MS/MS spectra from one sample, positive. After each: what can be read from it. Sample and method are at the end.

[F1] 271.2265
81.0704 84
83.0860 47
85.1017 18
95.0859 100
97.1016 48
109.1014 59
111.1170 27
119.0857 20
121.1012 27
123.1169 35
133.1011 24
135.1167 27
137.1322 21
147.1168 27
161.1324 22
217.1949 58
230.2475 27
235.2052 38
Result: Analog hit: 8-hydroxy-8-(3-octyloxiran-2-yl)octanoic acid | CCCCCCCCC1OC1C(O)CCCCCCC(=O)O | [M+H]+ | delta -44.0262 | -C2H4O. That gives C16H30O3 ([M+H]+). Treat the relationship as a lead only. Elutes at 321 s.
Assigned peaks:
  m/z 81.0704 C6H9+ loss of C10H22O3
  m/z 83.0860 C6H11+ loss of C10H20O3
  m/z 95.0859 C7H11+ loss of C9H20O3
  m/z 97.1016 C7H13+ loss of C9H18O3
  m/z 109.1014 C8H13+ loss of C8H18O3
  m/z 111.1170 C8H15+ loss of C8H16O3
  m/z 119.0857 C9H11+ loss of C7H20O3
  m/z 121.1012 C9H13+ loss of C7H18O3
  m/z 123.1169 C9H15+ loss of C7H16O3
  m/z 135.1167 C10H15+ loss of C6H16O3
  m/z 137.1322 C10H17+ loss of C6H14O3
  m/z 147.1168 C11H15+ loss of C5H16O3
  m/z 217.1949 C16H25+ loss of 3 H2O
  m/z 235.2052 C16H27O+ loss of 2 H2O

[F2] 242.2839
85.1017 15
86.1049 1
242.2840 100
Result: Composition C16H36N+; not identified further. Class: Organonitrogen compounds. Elutes at 322 s.
Assigned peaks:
  m/z 85.1017 C6H13+ loss of C10H23N
  m/z 242.2840 C16H36N+ (precursor)

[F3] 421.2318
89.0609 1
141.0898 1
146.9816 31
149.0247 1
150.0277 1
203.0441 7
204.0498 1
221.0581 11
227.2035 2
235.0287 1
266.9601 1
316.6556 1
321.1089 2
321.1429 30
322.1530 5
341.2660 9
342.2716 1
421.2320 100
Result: Ion C18H39NaO7P+, likely [M+Na]+ of C18H39O7P; structure open. Class: Organic phosphoric acids and derivatives. Elutes at 325 s.
Assigned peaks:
  m/z 141.0898 C6H14NaO2+
  m/z 146.9816 C2H5NaO4P+
  m/z 203.0441 C6H13NaO4P+
  m/z 321.1089 C11H23NaO7P+ loss of C7H16
  m/z 341.2660 C18H38NaO4+ loss of HPO3
  m/z 421.2320 C18H39NaO7P+ (precursor)
Candidates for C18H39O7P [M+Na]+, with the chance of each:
  Tri(butoxyethyl)phosphate, CCCCOCCOP(=O)(OCCOCCCC)OCCOCCCC (17%)
  other (83%)

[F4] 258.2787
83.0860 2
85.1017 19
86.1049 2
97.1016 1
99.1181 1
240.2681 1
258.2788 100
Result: Composition C16H36NO+; not identified further. Elutes at 327 s.
Assigned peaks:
  m/z 83.0860 C6H11+ loss of C10H25NO
  m/z 85.1017 C6H13+ loss of C10H23NO
  m/z 97.1016 C7H13+ loss of C9H23NO
  m/z 240.2681 C16H34N+ loss of H2O
  m/z 258.2788 C16H36NO+ (precursor)

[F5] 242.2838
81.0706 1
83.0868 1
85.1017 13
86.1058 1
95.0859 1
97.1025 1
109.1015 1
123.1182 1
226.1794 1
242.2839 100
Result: Composition C16H36N+; not identified further. Elutes at 328 s.
Assigned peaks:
  m/z 85.1017 C6H13+ loss of C10H23N
  m/z 242.2839 C16H36N+ (precursor)
Candidates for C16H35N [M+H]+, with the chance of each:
  Hexadecylamine, CCCCCCCCCCCCCCCCN (21%)
  other (79%)

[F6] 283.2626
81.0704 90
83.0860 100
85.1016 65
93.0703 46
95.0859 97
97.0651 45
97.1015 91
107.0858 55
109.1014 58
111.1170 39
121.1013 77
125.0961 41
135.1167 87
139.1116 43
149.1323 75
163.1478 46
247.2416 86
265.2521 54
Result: Composition C18H35O2+; not identified further. Class: Fatty Acyls. May be an in-source fragment. Elutes at 331 s.
Assigned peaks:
  m/z 81.0704 C6H9+
  m/z 83.0860 C6H11+
  m/z 85.1016 C6H13+ loss of C12H22O2
  m/z 93.0703 C7H9+ loss of C11H26O2
  m/z 95.0859 C7H11+ loss of C11H24O2
  m/z 97.0651 C6H9O+ loss of C12H26O
  m/z 97.1015 C7H13+ loss of C11H22O2
  m/z 107.0858 C8H11+ loss of C10H24O2
  m/z 109.1014 C8H13+ loss of C10H22O2
  m/z 111.1170 C8H15+ loss of C10H20O2
  m/z 121.1013 C9H13+ loss of C9H22O2
  m/z 125.0961 C8H13O+ loss of C10H22O
  m/z 135.1167 C10H15+ loss of C8H20O2
  m/z 139.1116 C9H15O+ loss of C9H20O
  m/z 149.1323 C11H17+ loss of C7H18O2
  m/z 247.2416 C18H31+ loss of 2 H2O

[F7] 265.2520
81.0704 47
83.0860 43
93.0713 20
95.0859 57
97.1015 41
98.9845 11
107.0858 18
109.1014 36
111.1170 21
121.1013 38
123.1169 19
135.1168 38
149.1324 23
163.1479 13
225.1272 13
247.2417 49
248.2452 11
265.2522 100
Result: Composition C18H33O+; not identified further. May be an in-source fragment. Elutes at 331 s.
Assigned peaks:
  m/z 81.0704 C6H9+ loss of C12H24O
  m/z 83.0860 C6H11+ loss of C12H22O
  m/z 95.0859 C7H11+ loss of C11H22O
  m/z 97.1015 C7H13+ loss of C11H20O
  m/z 107.0858 C8H11+ loss of C10H22O
  m/z 109.1014 C8H13+ loss of C10H20O
  m/z 111.1170 C8H15+ loss of C10H18O
  m/z 121.1013 C9H13+ loss of C9H20O
  m/z 123.1169 C9H15+ loss of C9H18O
  m/z 135.1168 C10H15+ loss of C8H18O
  m/z 149.1324 C11H17+ loss of C7H16O
  m/z 163.1479 C12H19+ loss of C6H14O
  m/z 247.2417 C18H31+ loss of H2O
  m/z 265.2522 C18H33O+ (precursor)

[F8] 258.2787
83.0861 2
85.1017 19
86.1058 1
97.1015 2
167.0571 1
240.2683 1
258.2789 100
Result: Composition C16H36NO+; not identified further. Elutes at 333 s.
Assigned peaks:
  m/z 83.0861 C6H11+ loss of C10H25NO
  m/z 85.1017 C6H13+ loss of C10H23NO
  m/z 97.1015 C7H13+ loss of C9H23NO
  m/z 240.2683 C16H34N+ loss of H2O
  m/z 258.2789 C16H36NO+ (precursor)

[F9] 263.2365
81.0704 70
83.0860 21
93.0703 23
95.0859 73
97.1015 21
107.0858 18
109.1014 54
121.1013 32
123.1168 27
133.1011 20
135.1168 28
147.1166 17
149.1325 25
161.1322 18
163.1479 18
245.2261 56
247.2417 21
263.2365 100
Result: Composition C18H31O+; not identified further. Class: Fatty Acyls. Elutes at 333 s.
Assigned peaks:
  m/z 81.0704 C6H9+ loss of C12H22O
  m/z 83.0860 C6H11+ loss of C12H20O
  m/z 93.0703 C7H9+ loss of C11H22O
  m/z 95.0859 C7H11+ loss of C11H20O
  m/z 97.1015 C7H13+ loss of C11H18O
  m/z 107.0858 C8H11+ loss of C10H20O
  m/z 109.1014 C8H13+ loss of C10H18O
  m/z 121.1013 C9H13+ loss of C9H18O
  m/z 123.1168 C9H15+ loss of C9H16O
  m/z 133.1011 C10H13+ loss of C8H18O
  m/z 135.1168 C10H15+ loss of C8H16O
  m/z 147.1166 C11H15+ loss of C7H16O
  m/z 149.1325 C11H17+ loss of C7H14O
  m/z 161.1322 C12H17+ loss of C6H14O
  m/z 163.1479 C12H19+ loss of C6H12O
  m/z 245.2261 C18H29+ loss of H2O
  m/z 263.2365 C18H31O+ (precursor)

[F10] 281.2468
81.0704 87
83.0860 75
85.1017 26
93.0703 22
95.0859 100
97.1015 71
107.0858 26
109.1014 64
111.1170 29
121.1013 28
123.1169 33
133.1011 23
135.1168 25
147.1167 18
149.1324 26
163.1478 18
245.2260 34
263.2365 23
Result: Composition C18H33O2+; not identified further. Class: Fatty Acyls. Elutes at 334 s.
Assigned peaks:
  m/z 81.0704 C6H9+
  m/z 83.0860 C6H11+ loss of C12H22O2
  m/z 85.1017 C6H13+ loss of C12H20O2
  m/z 93.0703 C7H9+ loss of C11H24O2
  m/z 95.0859 C7H11+ loss of C11H22O2
  m/z 97.1015 C7H13+ loss of C11H20O2
  m/z 107.0858 C8H11+ loss of C10H22O2
  m/z 109.1014 C8H13+ loss of C10H20O2
  m/z 111.1170 C8H15+ loss of C10H18O2
  m/z 121.1013 C9H13+ loss of C9H20O2
  m/z 123.1169 C9H15+ loss of C9H18O2
  m/z 133.1011 C10H13+ loss of C8H20O2
  m/z 135.1168 C10H15+ loss of C8H18O2
  m/z 147.1167 C11H15+ loss of C7H18O2
  m/z 149.1324 C11H17+ loss of C7H16O2
  m/z 163.1478 C12H19+ loss of C6H14O2
  m/z 245.2260 C18H29+ loss of 2 H2O
  m/z 263.2365 C18H31O+ loss of H2O

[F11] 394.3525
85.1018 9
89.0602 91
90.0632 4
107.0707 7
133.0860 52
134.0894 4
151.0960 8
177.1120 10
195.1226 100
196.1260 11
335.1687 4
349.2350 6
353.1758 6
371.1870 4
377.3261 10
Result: Ion C21H48NO5+, likely [M+NH4]+ of C21H44O5; structure open. Class: Organooxygen compounds. Elutes at 337 s.
Assigned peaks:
  m/z 85.1018 C6H13+
  m/z 107.0707 C4H11O3+
  m/z 151.0960 C6H15O4+
  m/z 195.1226 C8H19O5+ loss of C13H29N
  m/z 377.3261 C21H45O5+ loss of NH3
Candidates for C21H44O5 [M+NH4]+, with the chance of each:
  2-[2-[2-(2-tridecoxyethoxy)ethoxy]ethoxy]ethanol, CCCCCCCCCCCCCOCCOCCOCCOCCO (13%)
  2-[2-[2-(2-tridecan-7-yloxyethoxy)ethoxy]ethoxy]ethanol, CCCCCCC(CCCCCC)OCCOCCOCCOCCO (6%)
  CCCCCCCCCCCC(C)OCCOCCOCCOCCO (in silico) (4%)
  other (77%)

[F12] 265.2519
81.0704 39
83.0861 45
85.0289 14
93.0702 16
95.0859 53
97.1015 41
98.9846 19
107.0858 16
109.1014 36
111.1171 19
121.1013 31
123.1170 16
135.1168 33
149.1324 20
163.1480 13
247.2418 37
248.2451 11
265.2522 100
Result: Composition C18H33O+; not identified further. Class: Fatty Acyls. Elutes at 340 s.
Assigned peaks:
  m/z 81.0704 C6H9+ loss of C12H24O
  m/z 83.0861 C6H11+ loss of C12H22O
  m/z 93.0702 C7H9+ loss of C11H24O
  m/z 95.0859 C7H11+ loss of C11H22O
  m/z 97.1015 C7H13+ loss of C11H20O
  m/z 107.0858 C8H11+ loss of C10H22O
  m/z 109.1014 C8H13+ loss of C10H20O
  m/z 111.1171 C8H15+ loss of C10H18O
  m/z 121.1013 C9H13+ loss of C9H20O
  m/z 123.1170 C9H15+ loss of C9H18O
  m/z 135.1168 C10H15+ loss of C8H18O
  m/z 149.1324 C11H17+ loss of C7H16O
  m/z 163.1480 C12H19+ loss of C6H14O
  m/z 247.2418 C18H31+ loss of H2O
  m/z 265.2522 C18H33O+ (precursor)

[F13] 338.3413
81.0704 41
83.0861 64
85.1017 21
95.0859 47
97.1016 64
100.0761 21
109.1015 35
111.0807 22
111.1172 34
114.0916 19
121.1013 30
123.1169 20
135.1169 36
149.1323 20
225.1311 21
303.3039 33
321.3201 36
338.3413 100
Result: Composition C22H44NO+; not identified further. Class: Fatty Acyls. Elutes at 342 s.
Assigned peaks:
  m/z 81.0704 C6H9+
  m/z 83.0861 C6H11+
  m/z 85.1017 C6H13+
  m/z 95.0859 C7H11+
  m/z 97.1016 C7H13+
  m/z 100.0761 C5H10NO+
  m/z 109.1015 C8H13+
  m/z 111.0807 C7H11O+
  m/z 111.1172 C8H15+
  m/z 114.0916 C6H12NO+
  m/z 121.1013 C9H13+
  m/z 123.1169 C9H15+
  m/z 135.1169 C10H15+
  m/z 149.1323 C11H17+ loss of C11H27NO
  m/z 338.3413 C22H44NO+ (precursor)

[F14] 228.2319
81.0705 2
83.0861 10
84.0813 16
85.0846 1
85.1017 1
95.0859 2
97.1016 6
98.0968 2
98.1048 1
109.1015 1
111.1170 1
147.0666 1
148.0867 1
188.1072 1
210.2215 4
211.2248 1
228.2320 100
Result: Composition C14H30NO+; not identified further. Elutes at 342 s.
Assigned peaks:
  m/z 81.0705 C6H9+ loss of C8H21NO
  m/z 83.0861 C6H11+ loss of C8H19NO
  m/z 84.0813 C5H10N+ loss of C9H20O
  m/z 85.1017 C6H13+ loss of C8H17NO
  m/z 95.0859 C7H11+ loss of C7H19NO
  m/z 97.1016 C7H13+ loss of C7H17NO
  m/z 98.0968 C6H12N+ loss of C8H18O
  m/z 109.1015 C8H13+ loss of C6H17NO
  m/z 111.1170 C8H15+ loss of C6H15NO
  m/z 210.2215 C14H28N+ loss of H2O
  m/z 228.2320 C14H30NO+ (precursor)

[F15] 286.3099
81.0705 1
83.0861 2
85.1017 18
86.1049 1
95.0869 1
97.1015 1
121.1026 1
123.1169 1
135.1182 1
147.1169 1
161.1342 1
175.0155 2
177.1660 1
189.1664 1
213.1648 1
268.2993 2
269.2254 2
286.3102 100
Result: Composition C18H40NO+; not identified further. Elutes at 345 s.
Assigned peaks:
  m/z 81.0705 C6H9+
  m/z 83.0861 C6H11+
  m/z 85.1017 C6H13+
  m/z 97.1015 C7H13+ loss of C11H27NO
  m/z 123.1169 C9H15+ loss of C9H25NO
  m/z 286.3102 C18H40NO+ (precursor)

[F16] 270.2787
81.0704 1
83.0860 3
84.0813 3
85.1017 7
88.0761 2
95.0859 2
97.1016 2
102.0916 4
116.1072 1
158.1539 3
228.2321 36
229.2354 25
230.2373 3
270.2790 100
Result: Ion C17H36NO+, likely [M+H]+ of C17H35NO; structure open. Elutes at 347 s.
Assigned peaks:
  m/z 83.0860 C6H11+ loss of C11H25NO
  m/z 84.0813 C5H10N+ loss of C12H26O
  m/z 85.1017 C6H13+ loss of C11H23NO
  m/z 88.0761 C4H10NO+ loss of C13H26
  m/z 95.0859 C7H11+ loss of C10H25NO
  m/z 97.1016 C7H13+ loss of C10H23NO
  m/z 102.0916 C5H12NO+ loss of C12H24
  m/z 158.1539 C9H20NO+ loss of C8H16
  m/z 228.2321 C14H30NO+ loss of C3H6
  m/z 270.2790 C17H36NO+ (precursor)

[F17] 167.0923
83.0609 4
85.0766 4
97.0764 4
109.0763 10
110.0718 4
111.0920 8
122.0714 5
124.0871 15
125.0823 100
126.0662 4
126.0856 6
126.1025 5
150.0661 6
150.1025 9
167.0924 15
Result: Composition C7H11N4O+; not identified further. Class: Organonitrogen compounds. Elutes at 351 s.
Assigned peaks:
  m/z 109.0763 C6H9N2+ loss of CH2N2O
  m/z 111.0920 C6H11N2+ loss of CN2O
  m/z 122.0714 C6H8N3+ loss of CH3NO
  m/z 124.0871 C6H10N3+ loss of HNCO
  m/z 125.0823 C5H9N4+ loss of C2H2O
  m/z 126.0662 C5H8N3O+ loss of C2H3N
  m/z 150.0661 C7H8N3O+ loss of NH3
  m/z 167.0924 C7H11N4O+ (precursor)

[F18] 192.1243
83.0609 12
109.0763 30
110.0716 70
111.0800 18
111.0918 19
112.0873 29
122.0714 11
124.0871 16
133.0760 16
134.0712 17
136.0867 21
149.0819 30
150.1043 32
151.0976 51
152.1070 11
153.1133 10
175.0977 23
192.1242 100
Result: Composition C9H14N5+; not identified further. Elutes at 351 s.
Assigned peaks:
  m/z 83.0609 C4H7N2+ loss of C5H7N3
  m/z 109.0763 C6H9N2+ loss of C3H5N3
  m/z 110.0716 C5H8N3+ loss of C4H6N2
  m/z 111.0918 C6H11N2+ loss of C3H3N3
  m/z 112.0873 C5H10N3+ loss of C4H4N2
  m/z 122.0714 C6H8N3+ loss of C3H6N2
  m/z 124.0871 C6H10N3+ loss of C3H4N2
  m/z 133.0760 C8H9N2+ loss of CH5N3
  m/z 134.0712 C7H8N3+ loss of C2H6N2
  m/z 136.0867 C7H10N3+ loss of C2H4N2
  m/z 149.0819 C7H9N4+ loss of C2H5N
  m/z 151.0976 C7H11N4+ loss of C2H3N
  m/z 153.1133 C7H13N4+ loss of C2HN
  m/z 175.0977 C9H11N4+ loss of NH3
  m/z 192.1242 C9H14N5+ (precursor)

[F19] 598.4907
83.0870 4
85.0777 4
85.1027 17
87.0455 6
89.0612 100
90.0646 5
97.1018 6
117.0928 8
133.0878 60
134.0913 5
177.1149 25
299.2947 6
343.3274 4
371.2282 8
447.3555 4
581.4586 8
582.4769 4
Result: No confident match or formula. Elutes at 353 s.

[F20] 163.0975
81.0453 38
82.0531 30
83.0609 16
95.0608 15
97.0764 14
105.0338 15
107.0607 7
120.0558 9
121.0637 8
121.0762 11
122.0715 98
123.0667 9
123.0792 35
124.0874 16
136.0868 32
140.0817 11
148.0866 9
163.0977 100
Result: Composition C8H11N4+; not identified further. Elutes at 356 s.
Assigned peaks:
  m/z 81.0453 C4H5N2+ loss of C4H6N2
  m/z 83.0609 C4H7N2+ loss of C4H4N2
  m/z 95.0608 C5H7N2+ loss of C3H4N2
  m/z 97.0764 C5H9N2+ loss of C3H2N2
  m/z 107.0607 C6H7N2+ loss of C2H4N2
  m/z 120.0558 C6H6N3+ loss of C2H5N
  m/z 121.0762 C7H9N2+ loss of CH2N2
  m/z 122.0715 C6H8N3+ loss of C2H3N
  m/z 123.0667 C5H7N4+ loss of C3H4
  m/z 123.0792 C6H9N3+•
  m/z 124.0874 C6H10N3+ loss of C2HN
  m/z 136.0868 C7H10N3+ loss of HCN
  m/z 163.0977 C8H11N4+ (precursor)

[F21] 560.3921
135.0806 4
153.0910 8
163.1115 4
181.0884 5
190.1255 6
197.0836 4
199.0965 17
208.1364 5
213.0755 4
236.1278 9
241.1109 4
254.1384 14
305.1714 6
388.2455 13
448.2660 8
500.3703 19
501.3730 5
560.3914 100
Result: Unassigned. Elutes at 359 s.

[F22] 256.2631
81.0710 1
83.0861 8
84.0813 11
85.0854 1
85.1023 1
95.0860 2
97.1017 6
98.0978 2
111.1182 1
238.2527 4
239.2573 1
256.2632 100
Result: Composition C16H34NO+; not identified further. Elutes at 359 s.
Assigned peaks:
  m/z 81.0710 C6H9+ loss of C10H25NO
  m/z 83.0861 C6H11+ loss of C10H23NO
  m/z 84.0813 C5H10N+ loss of C11H24O
  m/z 85.1023 C6H13+ loss of C10H21NO
  m/z 95.0860 C7H11+ loss of C9H23NO
  m/z 97.1017 C7H13+ loss of C9H21NO
  m/z 238.2527 C16H32N+ loss of H2O
  m/z 256.2632 C16H34NO+ (precursor)

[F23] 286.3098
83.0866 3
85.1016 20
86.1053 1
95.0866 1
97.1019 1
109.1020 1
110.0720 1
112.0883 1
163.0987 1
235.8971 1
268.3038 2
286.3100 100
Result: Composition C18H40NO+; not identified further. Elutes at 360 s.
Assigned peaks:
  m/z 83.0866 C6H11+
  m/z 85.1016 C6H13+
  m/z 95.0866 C7H11+ loss of C11H29NO
  m/z 109.1020 C8H13+ loss of C10H27NO
  m/z 286.3100 C18H40NO+ (precursor)

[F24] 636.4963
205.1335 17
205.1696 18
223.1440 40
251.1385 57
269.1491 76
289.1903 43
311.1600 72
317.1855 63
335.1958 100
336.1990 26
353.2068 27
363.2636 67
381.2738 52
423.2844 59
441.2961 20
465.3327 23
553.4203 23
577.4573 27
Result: Unassigned. Elutes at 360 s.

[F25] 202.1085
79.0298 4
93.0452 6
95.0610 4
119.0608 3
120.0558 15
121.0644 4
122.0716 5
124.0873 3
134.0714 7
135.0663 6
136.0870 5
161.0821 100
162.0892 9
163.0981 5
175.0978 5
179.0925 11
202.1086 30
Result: Composition C10H12N5+; not identified further. Elutes at 361 s.
Assigned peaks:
  m/z 93.0452 C5H5N2+ loss of C5H7N3
  m/z 120.0558 C6H6N3+ loss of C4H6N2
  m/z 122.0716 C6H8N3+ loss of C4H4N2
  m/z 134.0714 C7H8N3+ loss of C3H4N2
  m/z 135.0663 C6H7N4+ loss of C4H5N
  m/z 136.0870 C7H10N3+ loss of C3H2N2
  m/z 161.0821 C8H9N4+ loss of C2H3N
  m/z 163.0981 C8H11N4+ loss of C2HN
  m/z 175.0978 C9H11N4+ loss of HCN
  m/z 202.1086 C10H12N5+ (precursor)

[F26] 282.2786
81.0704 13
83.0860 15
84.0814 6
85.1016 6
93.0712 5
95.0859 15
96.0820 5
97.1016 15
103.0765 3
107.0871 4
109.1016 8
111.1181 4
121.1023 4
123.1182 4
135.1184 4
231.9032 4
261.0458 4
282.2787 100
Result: Composition C18H36NO+; not identified further. May be an in-source fragment. Elutes at 361 s.
Assigned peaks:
  m/z 81.0704 C6H9+
  m/z 83.0860 C6H11+ loss of C12H25NO
  m/z 84.0814 C5H10N+ loss of C13H26O
  m/z 85.1016 C6H13+ loss of C12H23NO
  m/z 95.0859 C7H11+ loss of C11H25NO
  m/z 97.1016 C7H13+ loss of C11H23NO
  m/z 109.1016 C8H13+ loss of C10H23NO
  m/z 121.1023 C9H13+ loss of C9H23NO
  m/z 282.2787 C18H36NO+ (precursor)

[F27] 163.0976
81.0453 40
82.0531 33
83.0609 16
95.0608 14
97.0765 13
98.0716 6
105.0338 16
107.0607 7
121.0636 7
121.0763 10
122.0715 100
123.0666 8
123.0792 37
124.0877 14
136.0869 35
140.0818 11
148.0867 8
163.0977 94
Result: Composition C8H11N4+; not identified further. Elutes at 362 s.
Assigned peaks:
  m/z 81.0453 C4H5N2+ loss of C4H6N2
  m/z 83.0609 C4H7N2+ loss of C4H4N2
  m/z 95.0608 C5H7N2+ loss of C3H4N2
  m/z 97.0765 C5H9N2+ loss of C3H2N2
  m/z 98.0716 C4H8N3+ loss of C4H3N
  m/z 107.0607 C6H7N2+ loss of C2H4N2
  m/z 121.0763 C7H9N2+ loss of CH2N2
  m/z 122.0715 C6H8N3+ loss of C2H3N
  m/z 123.0666 C5H7N4+ loss of C3H4
  m/z 123.0792 C6H9N3+•
  m/z 124.0877 C6H10N3+ loss of C2HN
  m/z 136.0869 C7H10N3+ loss of HCN
  m/z 163.0977 C8H11N4+ (precursor)

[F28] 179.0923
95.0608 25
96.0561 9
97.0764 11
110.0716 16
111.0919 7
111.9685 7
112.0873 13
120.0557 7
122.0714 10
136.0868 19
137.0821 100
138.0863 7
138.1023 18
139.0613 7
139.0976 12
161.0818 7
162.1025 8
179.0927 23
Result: Composition C8H11N4O+; not identified further. Elutes at 363 s.
Assigned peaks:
  m/z 95.0608 C5H7N2+ loss of C3H4N2O
  m/z 96.0561 C4H6N3+ loss of C4H5NO
  m/z 97.0764 C5H9N2+ loss of C3H2N2O
  m/z 110.0716 C5H8N3+ loss of C3H3NO
  m/z 111.0919 C6H11N2+ loss of C2N2O
  m/z 112.0873 C5H10N3+ loss of C3HNO
  m/z 120.0557 C6H6N3+ loss of C2H5NO
  m/z 122.0714 C6H8N3+ loss of C2H3NO
  m/z 136.0868 C7H10N3+ loss of HNCO
  m/z 137.0821 C6H9N4+ loss of C2H2O
  m/z 139.0613 C5H7N4O+ loss of C3H4
  m/z 161.0818 C8H9N4+ loss of H2O
  m/z 179.0927 C8H11N4O+ (precursor)

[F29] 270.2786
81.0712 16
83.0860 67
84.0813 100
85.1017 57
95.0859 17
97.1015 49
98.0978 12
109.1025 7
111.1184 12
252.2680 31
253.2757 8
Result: No annotation. Elutes at 365 s.

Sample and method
Instrument: Q Exactive
Study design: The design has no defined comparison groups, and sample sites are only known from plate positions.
Method: Q Exactive, data-dependent MS/MS
Run type: blank
Project: Wide MS Course Human Habitat Group 1
